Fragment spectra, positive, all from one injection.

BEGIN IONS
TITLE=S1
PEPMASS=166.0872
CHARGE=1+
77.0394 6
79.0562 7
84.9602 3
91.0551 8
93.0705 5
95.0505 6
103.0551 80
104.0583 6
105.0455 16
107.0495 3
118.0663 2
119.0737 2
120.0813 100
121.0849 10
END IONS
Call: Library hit: Phenylalanine; C9H11NO2; [M+H]+; NC(Cc1ccccc1)C(=O)O. Regioisomers cannot be ruled out by MS2. (Organic acids and derivatives > Carboxylic acids and derivatives). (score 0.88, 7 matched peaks). Eluted at 0.5 min.
Assigned peaks: 79.0562: C6H7+ (piece *c1ccccc1) | 91.0551: C7H7+ benzyl/tropylium | 93.0705: C7H9+ (piece *Cc1ccccc1) | 95.0505: C6H7O+ loss of C3H5NO | 103.0551: C8H7+ loss of CH5NO2 | 118.0663: C8H8N+ loss of CH4O2 | 120.0813: C8H10N+ phenylalanine immonium

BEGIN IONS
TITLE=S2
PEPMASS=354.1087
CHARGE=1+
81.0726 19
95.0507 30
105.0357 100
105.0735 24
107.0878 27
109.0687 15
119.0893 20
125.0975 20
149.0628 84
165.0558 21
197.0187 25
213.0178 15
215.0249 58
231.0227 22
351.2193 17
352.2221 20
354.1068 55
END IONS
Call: Level 4: C16H18F2N3O2S+. Eluted at 5.3 min.
Assigned peaks: 105.0735: C5H13S+ | 107.0878: C5H12FO+ | 119.0893: C6H15S+ | 125.0975: C8H13O+ | 149.0628: C6H13O2S+ | 165.0558: C7H11F2S+ | 231.0227: C11H7N2O2S+ | 354.1068: C16H18F2N3O2S+ (precursor)

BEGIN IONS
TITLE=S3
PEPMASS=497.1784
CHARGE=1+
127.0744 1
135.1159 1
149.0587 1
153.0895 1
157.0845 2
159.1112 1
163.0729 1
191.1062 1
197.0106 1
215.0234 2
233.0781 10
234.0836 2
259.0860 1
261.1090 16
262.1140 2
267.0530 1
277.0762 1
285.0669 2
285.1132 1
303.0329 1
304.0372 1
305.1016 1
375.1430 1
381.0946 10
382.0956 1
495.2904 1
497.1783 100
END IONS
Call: Ion C25H30NaO9+, likely [M+Na]+ of C25H30O9; structure open. Likely class: Benzene and substituted derivatives. Eluted at 5.6 min.
Assigned peaks: 163.0729: C8H12NaO2+ | 197.0106: C8H5O6+ | 233.0781: C11H14NaO4+ | 261.1090: C13H18NaO4+ | 267.0530: C12H11O7+ | 381.0946: C19H18NaO7+ | 497.1783: C25H30NaO9+ (precursor)

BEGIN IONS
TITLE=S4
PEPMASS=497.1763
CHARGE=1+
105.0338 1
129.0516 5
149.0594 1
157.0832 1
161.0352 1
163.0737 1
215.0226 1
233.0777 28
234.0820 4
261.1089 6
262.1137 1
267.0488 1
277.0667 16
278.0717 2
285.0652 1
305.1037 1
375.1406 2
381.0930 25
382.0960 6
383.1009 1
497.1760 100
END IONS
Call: Ion C25H30NaO9+, likely [M+Na]+ of C25H30O9; structure open. Likely class: Benzene and substituted derivatives. Eluted at 5.7 min.
Assigned peaks: 105.0338: C7H5O+ | 129.0516: C4H10NaO3+ | 233.0777: C11H14NaO4+ | 261.1089: C13H18NaO4+ | 277.0667: C12H14NaO6+ | 381.0930: C19H18NaO7+ | 497.1760: C25H30NaO9+ (precursor)

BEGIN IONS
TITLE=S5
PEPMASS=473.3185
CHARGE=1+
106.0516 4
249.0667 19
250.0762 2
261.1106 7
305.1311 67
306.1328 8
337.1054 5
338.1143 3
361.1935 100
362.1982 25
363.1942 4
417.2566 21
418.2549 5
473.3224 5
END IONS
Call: Ion C29H46O3P+, likely [M+H]+ of C29H45O3P; structure open. Likely class: Benzene and substituted derivatives. Eluted at 9.3 min.
Assigned peaks: 249.0667: C13H14O3P+ | 305.1311: C17H22O3P+ | 361.1935: C21H30O3P+ | 417.2566: C25H38O3P+ loss of C4H8 | 473.3224: C29H46O3P+ (precursor)
Candidates for C29H45O3P [M+H]+, with the chance of each: 25% CC(C)(C)c1ccc(OP(C)(=O)Oc2ccc(C(C)(C)C)cc2C(C)(C)C)c(C(C)(C)C)c1 | 14% bis(2,4-ditert-butylphenyl) methyl phosphite, COP(Oc1ccc(C(C)(C)C)cc1C(C)(C)C)Oc1ccc(C(C)(C)C)cc1C(C)(C)C | 11% Cc1cc(C(C)(C)C)c(OP(O)Oc2ccc(C(C)(C)C)cc2C(C)(C)C)c(C(C)(C)C)c1 | 50% not listed

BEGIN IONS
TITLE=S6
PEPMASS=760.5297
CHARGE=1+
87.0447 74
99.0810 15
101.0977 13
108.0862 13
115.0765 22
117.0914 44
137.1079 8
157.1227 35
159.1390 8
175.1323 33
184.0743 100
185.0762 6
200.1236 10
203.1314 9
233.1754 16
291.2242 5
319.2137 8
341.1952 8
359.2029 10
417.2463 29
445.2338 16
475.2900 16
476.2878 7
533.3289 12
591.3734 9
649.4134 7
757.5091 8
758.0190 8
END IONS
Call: [M+H]+ of PC O-36:8, C44H74NO7P (rule-based lipid annotation). Only the total of carbons and double bonds is known. Eluted at 9.7 min.
Assigned peaks: 87.0447: C4H7O2+ | 99.0810: C6H11O+ | 101.0977: C6H13O+ | 115.0765: C6H11O2+ | 117.0914: C6H13O2+ | 157.1227: C9H17O2+ | 159.1390: C9H19O2+ | 175.1323: C9H19O3+ | 233.1754: C12H25O4+ | 445.2338: C22H38O7P+ | 476.2878: C27H43NO4P+

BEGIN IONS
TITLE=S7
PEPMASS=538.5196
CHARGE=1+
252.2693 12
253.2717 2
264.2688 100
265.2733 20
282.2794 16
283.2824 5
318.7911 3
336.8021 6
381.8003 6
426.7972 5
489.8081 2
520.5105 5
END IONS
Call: ceramide; Cer 18:1;O2/16:0; C34H67NO3; [M+H]+. Double-bond positions are not determined. Eluted at 10.8 min.
Assigned peaks: 252.2693: C17H34N+ | 264.2688: C18H34N+ | 282.2794: C18H36NO+ | 520.5105: C34H66NO2+ loss of H2O

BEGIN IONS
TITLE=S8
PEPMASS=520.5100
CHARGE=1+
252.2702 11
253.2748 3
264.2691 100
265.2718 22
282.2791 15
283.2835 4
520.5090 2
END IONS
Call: ceramide; Cer 18:1;O2/16:0; C34H67NO3; [M+H-H2O]+. Eluted at 10.9 min.
Assigned peaks: 252.2702: C17H34N+ | 264.2691: C18H34N+ | 282.2791: C18H36NO+ | 520.5090: C34H66NO2+ (precursor)

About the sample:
Sample origin: Homo sapiens
Mass spectrometer: maXis
Preparation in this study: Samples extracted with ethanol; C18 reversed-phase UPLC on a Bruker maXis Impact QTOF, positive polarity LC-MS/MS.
Method: C18 RP-UPLC maXis Impact positive mode
Material: oral cavity swab
Clinical group: healthy late preterm infant
MassIVE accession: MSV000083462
